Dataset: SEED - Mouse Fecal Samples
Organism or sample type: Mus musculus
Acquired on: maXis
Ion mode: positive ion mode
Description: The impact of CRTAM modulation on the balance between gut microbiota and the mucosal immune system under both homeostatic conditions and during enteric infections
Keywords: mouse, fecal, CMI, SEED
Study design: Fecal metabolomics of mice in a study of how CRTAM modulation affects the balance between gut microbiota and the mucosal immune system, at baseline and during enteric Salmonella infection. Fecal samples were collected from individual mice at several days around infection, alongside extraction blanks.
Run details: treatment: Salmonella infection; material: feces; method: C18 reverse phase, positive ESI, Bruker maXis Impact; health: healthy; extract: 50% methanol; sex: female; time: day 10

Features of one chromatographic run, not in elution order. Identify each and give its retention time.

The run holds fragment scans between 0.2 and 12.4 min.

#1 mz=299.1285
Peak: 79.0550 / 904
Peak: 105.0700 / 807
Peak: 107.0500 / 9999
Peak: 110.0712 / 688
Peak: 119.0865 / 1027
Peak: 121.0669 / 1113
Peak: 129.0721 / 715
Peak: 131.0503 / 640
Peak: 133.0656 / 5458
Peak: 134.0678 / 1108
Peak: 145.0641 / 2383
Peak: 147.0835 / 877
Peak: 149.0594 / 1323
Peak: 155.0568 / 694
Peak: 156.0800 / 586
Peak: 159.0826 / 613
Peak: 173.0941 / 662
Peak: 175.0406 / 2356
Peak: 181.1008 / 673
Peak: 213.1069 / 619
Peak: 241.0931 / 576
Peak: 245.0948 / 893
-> Peaks explained: 175.0406 C10H7O3+, 133.0656 C9H9O+, 107.0500 C7H7O+. The ion is C18H19O4+. tR 229 s.
Structure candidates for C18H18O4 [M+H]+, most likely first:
  Enterolactone, O=C1OCC(Cc2cccc(O)c2)C1Cc1cccc(O)c1 (0.07)
  3,4-bis[(4-hydroxyphenyl)methyl]oxolan-2-one, O=C1OCC(Cc2ccc(O)cc2)C1Cc1ccc(O)cc1 (0.03)
  something else (0.90)

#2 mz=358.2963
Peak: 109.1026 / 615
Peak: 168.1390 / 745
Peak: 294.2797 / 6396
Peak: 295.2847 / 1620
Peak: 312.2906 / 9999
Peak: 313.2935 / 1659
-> Fragment formulas: 312.2906 C19H38NO2+, 294.2797 C19H36NO+, 168.1390 C10H18NO+. The ion is C20H40NO4+. tR 311 s.

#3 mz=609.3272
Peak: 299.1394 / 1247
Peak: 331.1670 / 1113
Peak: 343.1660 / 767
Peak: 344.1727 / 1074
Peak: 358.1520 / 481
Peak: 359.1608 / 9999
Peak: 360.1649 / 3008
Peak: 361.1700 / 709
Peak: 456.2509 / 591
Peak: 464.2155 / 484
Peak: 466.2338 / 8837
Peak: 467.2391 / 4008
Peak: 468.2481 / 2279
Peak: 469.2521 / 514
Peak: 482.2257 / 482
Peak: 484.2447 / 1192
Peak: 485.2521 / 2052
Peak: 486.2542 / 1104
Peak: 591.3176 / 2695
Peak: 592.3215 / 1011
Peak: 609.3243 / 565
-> Peaks explained: 591.3176 C33H43N4O6+, 466.2338 C26H32N3O5+, 359.1608 C19H23N2O5+, 299.1394 C17H19N2O3+. C33H45N4O7+; most likely C33H44N4O7 as [M+H]+. No structure assigned. Class: Tetrapyrroles and derivatives. tR 233 s.

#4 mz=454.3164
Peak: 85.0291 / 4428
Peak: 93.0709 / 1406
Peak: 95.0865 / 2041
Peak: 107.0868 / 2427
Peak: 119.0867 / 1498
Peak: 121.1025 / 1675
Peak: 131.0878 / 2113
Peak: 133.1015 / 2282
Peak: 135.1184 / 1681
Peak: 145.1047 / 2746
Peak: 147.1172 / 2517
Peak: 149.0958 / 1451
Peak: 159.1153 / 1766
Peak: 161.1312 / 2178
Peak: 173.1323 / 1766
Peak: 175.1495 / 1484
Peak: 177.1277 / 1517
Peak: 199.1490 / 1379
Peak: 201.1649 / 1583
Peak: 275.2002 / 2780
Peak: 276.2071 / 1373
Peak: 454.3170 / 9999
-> [M+H]+ of CAR 18:3;O2, C25H43NO6 (rule-based lipid annotation). tR 308 s.

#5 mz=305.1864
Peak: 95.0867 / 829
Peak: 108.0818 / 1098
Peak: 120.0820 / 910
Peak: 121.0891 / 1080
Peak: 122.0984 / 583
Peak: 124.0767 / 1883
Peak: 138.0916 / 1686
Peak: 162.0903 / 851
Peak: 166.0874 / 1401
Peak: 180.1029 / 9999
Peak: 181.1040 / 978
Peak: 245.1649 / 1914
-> Assigned ions: 245.1649 C15H21N2O+, 180.1029 C10H14NO2+, 166.0874 C9H12NO2+, 138.0916 C8H12NO+, 124.0767 C7H10NO+, 108.0818 C7H10N+. The ion is C17H25N2O3+. tR 219 s.

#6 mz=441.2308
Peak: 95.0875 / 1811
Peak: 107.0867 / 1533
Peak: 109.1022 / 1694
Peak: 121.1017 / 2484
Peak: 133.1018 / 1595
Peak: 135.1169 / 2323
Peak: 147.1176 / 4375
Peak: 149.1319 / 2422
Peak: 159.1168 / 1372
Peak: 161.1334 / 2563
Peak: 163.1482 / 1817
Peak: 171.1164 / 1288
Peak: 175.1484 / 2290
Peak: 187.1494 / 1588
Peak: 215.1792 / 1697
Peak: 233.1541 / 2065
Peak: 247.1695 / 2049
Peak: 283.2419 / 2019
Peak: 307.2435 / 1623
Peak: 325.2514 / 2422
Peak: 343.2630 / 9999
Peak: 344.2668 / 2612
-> Main product ions: 343.2630 C23H35O2+, 161.1334 C12H17+, 147.1176 C11H15+. The ion is C23H37O6S+. Class: Steroids and steroid derivatives. tR 275 s.
Structure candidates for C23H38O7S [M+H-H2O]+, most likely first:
  CC(CC(=O)O)C1CCC2C3C(O)CC4CC(OS(=O)(=O)O)CCC4(C)C3CCC12C (in silico) (0.07)
  CC(CC(=O)O)C1CCC2C3CCC4CC(OS(=O)(=O)O)CCC4(C)C3CC(O)C12C (in silico) (0.06)
  something else (0.87)

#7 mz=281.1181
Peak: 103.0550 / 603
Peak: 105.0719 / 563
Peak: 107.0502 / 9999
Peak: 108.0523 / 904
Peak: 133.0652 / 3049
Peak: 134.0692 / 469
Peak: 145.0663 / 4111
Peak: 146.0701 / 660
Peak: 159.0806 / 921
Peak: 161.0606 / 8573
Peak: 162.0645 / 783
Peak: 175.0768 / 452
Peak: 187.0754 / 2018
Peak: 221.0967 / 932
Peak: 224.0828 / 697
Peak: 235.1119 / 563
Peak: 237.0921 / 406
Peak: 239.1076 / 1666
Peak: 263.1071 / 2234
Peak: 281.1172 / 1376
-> Peaks explained: 161.0606 C10H9O2+, 145.0663 C10H9O+, 107.0502 C7H7O+. The ion is C18H17O3+. tR 209 s.
Structure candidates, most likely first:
  Enterolactone, O=C1OCC(Cc2cccc(O)c2)C1Cc1cccc(O)c1 as [M+H-H2O]+ (0.24)
  O=CC(=Cc1ccc(O)cc1)CC=Cc1ccc(O)cc1 as [M+H]+ (0.09)
  something else (0.67)

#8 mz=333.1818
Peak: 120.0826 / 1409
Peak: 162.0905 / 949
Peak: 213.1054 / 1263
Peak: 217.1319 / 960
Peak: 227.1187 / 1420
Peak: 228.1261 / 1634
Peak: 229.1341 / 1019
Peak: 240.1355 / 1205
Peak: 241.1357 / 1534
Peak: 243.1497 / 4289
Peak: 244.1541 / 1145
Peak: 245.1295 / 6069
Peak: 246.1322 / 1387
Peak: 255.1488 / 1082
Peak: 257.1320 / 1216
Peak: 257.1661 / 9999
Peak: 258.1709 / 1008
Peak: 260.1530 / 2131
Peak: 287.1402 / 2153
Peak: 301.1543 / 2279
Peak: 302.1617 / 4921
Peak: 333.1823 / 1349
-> Fragment formulas: 257.1661 C16H21N2O+, 245.1295 C14H17N2O2+, 243.1497 C15H19N2O+. C18H25N2O4+; most likely C18H24N2O4 as [M+H]+. No structure assigned. tR 248 s.

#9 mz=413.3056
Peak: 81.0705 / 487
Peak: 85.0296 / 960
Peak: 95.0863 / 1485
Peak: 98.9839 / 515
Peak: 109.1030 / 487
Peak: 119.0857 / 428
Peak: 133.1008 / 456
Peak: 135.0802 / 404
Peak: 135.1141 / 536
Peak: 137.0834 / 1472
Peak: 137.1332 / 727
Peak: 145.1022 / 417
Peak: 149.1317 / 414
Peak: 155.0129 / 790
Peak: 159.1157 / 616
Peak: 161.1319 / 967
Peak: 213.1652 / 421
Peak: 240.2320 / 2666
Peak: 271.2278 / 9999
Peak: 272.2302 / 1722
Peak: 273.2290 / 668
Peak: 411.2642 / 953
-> Fragments: 271.2278 C16H31O3+, 137.1332 C10H17+, 95.0863 C7H11+, 85.0296 C4H5O2+. The ion is C27H41O3+. tR 325 s.
Structure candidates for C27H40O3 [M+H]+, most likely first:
  Calcipotriol, C=C1C(=CC=C2CCCC3(C)C2CCC3C(C)C=CC(O)C2CC2)CC(O)CC1O (0.47)
  something else (0.53)

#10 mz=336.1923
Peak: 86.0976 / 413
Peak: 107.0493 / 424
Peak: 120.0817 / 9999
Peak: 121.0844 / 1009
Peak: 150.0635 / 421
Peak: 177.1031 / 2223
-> Fragment formulas: 177.1031 C10H13N2O+, 120.0817 C8H10N+. C17H26N3O4+; most likely C17H25N3O4 as [M+H]+. No structure assigned. tR 194 s.
Structure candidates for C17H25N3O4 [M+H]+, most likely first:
  Gly-Phe-Leu, CC(C)CC(NC(=O)C(Cc1ccccc1)NC(=O)CN)C(=O)O (0.20)
  Gly-Phe-Ile, CCC(C)C(NC(=O)C(Cc1ccccc1)NC(=O)CN)C(=O)O (0.06)
  Phe-Gly-Leu, CC(C)CC(NC(=O)CNC(=O)C(N)Cc1ccccc1)C(=O)O (0.03)
  something else (0.71)

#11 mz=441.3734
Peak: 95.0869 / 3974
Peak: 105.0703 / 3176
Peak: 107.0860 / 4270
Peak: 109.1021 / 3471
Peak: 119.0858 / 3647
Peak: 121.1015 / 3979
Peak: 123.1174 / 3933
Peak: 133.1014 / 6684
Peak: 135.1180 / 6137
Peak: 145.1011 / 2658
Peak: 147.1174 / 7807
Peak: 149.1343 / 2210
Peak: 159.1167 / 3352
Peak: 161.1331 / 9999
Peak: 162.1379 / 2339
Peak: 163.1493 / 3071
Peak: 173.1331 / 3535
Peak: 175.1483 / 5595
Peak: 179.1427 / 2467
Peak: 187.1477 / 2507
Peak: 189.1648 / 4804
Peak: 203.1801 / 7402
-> Assigned ions: 161.1331 C12H17+, 147.1174 C11H15+. The ion is C30H49O2+. Class: Prenol lipids. tR 339 s.

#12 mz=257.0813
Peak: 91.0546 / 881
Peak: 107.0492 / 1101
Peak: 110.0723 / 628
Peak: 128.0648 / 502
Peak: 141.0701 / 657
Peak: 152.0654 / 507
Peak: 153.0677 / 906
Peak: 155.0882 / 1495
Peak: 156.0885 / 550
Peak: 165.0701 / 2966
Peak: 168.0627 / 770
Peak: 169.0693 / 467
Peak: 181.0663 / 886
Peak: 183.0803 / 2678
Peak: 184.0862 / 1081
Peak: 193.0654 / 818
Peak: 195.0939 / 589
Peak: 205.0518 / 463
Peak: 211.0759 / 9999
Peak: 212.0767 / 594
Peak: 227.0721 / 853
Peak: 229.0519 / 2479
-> Peaks explained: 229.0519 C13H9O4+, 211.0759 C14H11O2+, 183.0803 C13H11O+, 165.0701 C13H9+. C15H13O4+; most likely C15H12O4 as [M+H]+. No structure assigned. tR 192 s.
Structure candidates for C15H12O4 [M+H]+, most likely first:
  2-pyrano[4,3-c]chromen-9-ylpropanoic acid, CC(C(=O)O)c1ccc2c(c1)C1=COC=CC1=CO2 (0.17)
  2-dibenzo-p-dioxin-2-ylpropanoic acid, CC(C(=O)O)c1ccc2c(c1)Oc1ccccc1O2 (0.04)
  something else (0.79)

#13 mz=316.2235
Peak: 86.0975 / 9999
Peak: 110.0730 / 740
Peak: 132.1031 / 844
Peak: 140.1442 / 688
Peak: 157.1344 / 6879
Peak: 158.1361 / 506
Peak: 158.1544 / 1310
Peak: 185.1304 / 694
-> Assigned ions: 158.1544 C9H20NO+, 157.1344 C8H17N2O+, 132.1031 C6H14NO2+, 86.0975 C5H12N+. C15H30N3O4+; most likely C15H29N3O4 as [M+H]+. No structure assigned. tR 180 s.
Structure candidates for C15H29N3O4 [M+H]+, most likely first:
  Ala-Ile-Ile, CCC(C)C(NC(=O)C(NC(=O)C(C)N)C(C)CC)C(=O)O (0.08)
  Ala-Ile-Leu, CCC(C)C(NC(=O)C(C)N)C(=O)NC(CC(C)C)C(=O)O (0.06)
  Ala-Leu-Ile, CCC(C)C(NC(=O)C(CC(C)C)NC(=O)C(C)N)C(=O)O (0.05)
  Ala-Leu-Leu, CC(C)CC(NC(=O)C(CC(C)C)NC(=O)C(C)N)C(=O)O (0.03)
  something else (0.78)

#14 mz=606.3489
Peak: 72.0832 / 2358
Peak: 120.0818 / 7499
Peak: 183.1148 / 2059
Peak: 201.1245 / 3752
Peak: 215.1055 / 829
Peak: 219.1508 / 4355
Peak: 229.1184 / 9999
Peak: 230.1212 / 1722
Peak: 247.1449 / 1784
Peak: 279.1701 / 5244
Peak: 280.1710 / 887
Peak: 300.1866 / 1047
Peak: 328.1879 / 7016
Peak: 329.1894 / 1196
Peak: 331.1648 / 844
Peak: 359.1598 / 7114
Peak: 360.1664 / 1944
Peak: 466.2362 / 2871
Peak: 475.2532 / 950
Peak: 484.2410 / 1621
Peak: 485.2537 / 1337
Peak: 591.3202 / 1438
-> Main product ions: 328.1879 C15H26N3O5+, 229.1184 C10H17N2O4+, 120.0818 C8H10N+. C30H48N5O8+; most likely C30H47N5O8 as [M+H]+. No structure assigned. Class: Polypeptides. tR 239 s.

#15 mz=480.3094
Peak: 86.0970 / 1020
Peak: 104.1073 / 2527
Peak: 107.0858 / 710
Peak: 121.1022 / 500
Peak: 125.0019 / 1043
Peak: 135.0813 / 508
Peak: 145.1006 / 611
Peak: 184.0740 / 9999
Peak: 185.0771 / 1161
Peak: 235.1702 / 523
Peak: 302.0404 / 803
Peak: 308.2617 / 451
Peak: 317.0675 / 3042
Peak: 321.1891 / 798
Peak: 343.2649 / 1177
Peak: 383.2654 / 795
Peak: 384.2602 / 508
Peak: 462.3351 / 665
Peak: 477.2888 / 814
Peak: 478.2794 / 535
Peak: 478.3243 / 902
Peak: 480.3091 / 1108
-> Fragment formulas: 184.0740 C5H15NO4P+, 104.1073 C5H14NO+, 86.0970 C5H12N+. Level 3: LPC 15:1 | C23H46NO7P | [M+H]+. Double-bond position and branching are not determined. tR 275 s.

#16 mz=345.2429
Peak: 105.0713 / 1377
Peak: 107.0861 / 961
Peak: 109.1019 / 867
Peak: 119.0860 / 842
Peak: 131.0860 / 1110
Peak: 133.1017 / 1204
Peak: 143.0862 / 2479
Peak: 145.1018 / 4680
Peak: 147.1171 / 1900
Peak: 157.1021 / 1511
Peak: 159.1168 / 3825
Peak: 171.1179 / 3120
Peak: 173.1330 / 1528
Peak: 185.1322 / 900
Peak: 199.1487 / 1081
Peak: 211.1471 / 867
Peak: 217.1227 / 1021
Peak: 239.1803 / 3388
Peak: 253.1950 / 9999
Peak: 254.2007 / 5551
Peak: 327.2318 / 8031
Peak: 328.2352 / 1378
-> Fragment formulas: 327.2318 C22H31O2+, 253.1950 C19H25+, 145.1018 C11H13+. The ion is C22H33O3+. Class: Steroids and steroid derivatives. tR 284 s.
Structure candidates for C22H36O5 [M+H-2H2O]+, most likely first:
  Bisnorcholic acid, CC(C(=O)O)C1CCC2C3C(O)CC4CC(O)CCC4(C)C3CC(O)C12C (0.30)
  Dinoravicholic acid, CC(C(=O)O)C1C(O)CC2C3C(O)CC4CC(O)CCC4(C)C3CCC21C (0.17)
  something else (0.53)

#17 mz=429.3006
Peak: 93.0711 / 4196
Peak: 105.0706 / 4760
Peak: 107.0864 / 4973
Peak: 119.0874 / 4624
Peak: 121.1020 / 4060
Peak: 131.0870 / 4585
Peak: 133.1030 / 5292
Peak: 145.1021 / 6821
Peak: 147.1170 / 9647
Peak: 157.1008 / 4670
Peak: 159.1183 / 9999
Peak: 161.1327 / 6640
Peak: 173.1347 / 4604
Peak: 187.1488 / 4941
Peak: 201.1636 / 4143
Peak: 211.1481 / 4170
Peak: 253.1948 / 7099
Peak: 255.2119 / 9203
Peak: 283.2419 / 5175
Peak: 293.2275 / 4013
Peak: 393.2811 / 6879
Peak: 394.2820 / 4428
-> The ion is C27H41O4+. Class: Steroids and steroid derivatives. tR 269 s.

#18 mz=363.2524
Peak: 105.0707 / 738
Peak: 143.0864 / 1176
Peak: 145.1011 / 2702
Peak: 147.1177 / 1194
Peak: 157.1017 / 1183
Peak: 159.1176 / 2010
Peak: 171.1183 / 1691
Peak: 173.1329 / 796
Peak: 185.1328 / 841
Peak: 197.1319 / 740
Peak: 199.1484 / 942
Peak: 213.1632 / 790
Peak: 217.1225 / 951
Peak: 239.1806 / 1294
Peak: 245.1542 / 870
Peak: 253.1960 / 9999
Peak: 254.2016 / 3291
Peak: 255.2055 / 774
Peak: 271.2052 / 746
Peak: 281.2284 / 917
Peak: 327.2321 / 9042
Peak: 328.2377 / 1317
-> Fragments: 327.2321 C22H31O2+, 253.1960 C19H25+, 145.1011 C11H13+. The ion is C22H35O4+. Class: Steroids and steroid derivatives. tR 282 s.

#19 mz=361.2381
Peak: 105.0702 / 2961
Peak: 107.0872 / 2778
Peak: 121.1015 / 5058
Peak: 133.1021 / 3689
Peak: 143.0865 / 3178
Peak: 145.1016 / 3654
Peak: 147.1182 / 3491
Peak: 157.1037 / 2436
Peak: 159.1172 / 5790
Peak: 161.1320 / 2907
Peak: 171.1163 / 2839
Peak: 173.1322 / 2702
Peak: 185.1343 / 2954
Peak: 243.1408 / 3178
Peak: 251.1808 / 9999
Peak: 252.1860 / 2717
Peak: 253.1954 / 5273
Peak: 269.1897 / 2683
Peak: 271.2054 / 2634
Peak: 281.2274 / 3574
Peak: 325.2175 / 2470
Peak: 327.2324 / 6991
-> Main product ions: 251.1808 C19H23+, 159.1172 C12H15+. The ion is C22H33O4+. tR 263 s.

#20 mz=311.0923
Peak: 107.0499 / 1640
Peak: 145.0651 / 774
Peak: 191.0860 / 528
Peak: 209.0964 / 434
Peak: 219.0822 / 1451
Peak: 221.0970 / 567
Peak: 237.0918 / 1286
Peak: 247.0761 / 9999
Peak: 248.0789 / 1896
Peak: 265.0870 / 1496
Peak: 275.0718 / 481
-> Fragment formulas: 265.0870 C17H13O3+, 247.0761 C17H11O2+, 107.0499 C7H7O+. C18H15O5+; most likely C18H14O5 as [M+H]+. No structure assigned. tR 204 s.

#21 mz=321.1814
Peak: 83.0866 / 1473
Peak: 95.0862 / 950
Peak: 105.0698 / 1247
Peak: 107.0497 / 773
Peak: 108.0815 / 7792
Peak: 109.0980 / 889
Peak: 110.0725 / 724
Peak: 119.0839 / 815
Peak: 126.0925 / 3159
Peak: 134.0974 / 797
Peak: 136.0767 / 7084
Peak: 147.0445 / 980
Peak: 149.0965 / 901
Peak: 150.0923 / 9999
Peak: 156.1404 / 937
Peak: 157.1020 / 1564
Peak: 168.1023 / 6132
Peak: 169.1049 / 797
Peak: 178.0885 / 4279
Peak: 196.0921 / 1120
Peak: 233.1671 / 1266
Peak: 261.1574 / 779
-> Main product ions: 150.0923 C9H12NO+, 108.0815 C7H10N+. C17H25N2O4+; most likely C17H24N2O4 as [M+H]+. No structure assigned. tR 235 s.

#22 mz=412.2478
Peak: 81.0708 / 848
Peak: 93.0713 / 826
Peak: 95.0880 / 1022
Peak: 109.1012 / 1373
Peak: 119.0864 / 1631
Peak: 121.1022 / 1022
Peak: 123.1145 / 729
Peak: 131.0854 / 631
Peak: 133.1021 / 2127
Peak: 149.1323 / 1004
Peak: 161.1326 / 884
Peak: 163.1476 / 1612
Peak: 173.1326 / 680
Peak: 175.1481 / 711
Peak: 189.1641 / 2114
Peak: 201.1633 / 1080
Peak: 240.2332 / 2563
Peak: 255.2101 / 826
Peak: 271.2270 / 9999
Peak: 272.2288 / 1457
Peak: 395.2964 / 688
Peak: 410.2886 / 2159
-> Main product ions: 271.2270 C16H31O3+, 240.2332 C15H30NO+, 189.1641 C14H21+, 133.1021 C10H13+, 119.0864 C9H11+, 109.1012 C8H13+. Lipid: LPE 13:0 (C18H38NO7P, [M+H]+). tR 327 s.

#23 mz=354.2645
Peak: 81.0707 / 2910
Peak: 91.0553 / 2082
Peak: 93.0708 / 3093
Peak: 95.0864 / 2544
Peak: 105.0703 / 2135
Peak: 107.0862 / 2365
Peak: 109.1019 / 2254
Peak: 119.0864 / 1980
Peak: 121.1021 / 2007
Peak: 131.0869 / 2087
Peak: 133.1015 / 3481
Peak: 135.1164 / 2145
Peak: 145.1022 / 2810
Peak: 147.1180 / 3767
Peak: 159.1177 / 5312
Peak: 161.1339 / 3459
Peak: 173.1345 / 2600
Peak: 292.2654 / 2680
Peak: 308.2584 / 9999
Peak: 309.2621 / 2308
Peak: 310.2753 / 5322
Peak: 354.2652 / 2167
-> Fragments: 310.2753 C19H36NO2+, 308.2584 C19H34NO2+. The ion is C20H36NO4+. tR 294 s.

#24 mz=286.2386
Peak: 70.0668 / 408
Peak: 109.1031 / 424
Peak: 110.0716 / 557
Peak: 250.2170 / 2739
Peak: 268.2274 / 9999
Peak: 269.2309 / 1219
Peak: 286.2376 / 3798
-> Assigned ions: 268.2274 C16H30NO2+, 250.2170 C16H28NO+. C16H32NO3+; most likely C16H31NO3 as [M+H]+. No structure assigned. tR 219 s.
Structure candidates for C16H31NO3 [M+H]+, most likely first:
  CC1NC(CCCCCCCCCC(=O)O)CCC1O (in silico) (0.14)
  something else (0.86)
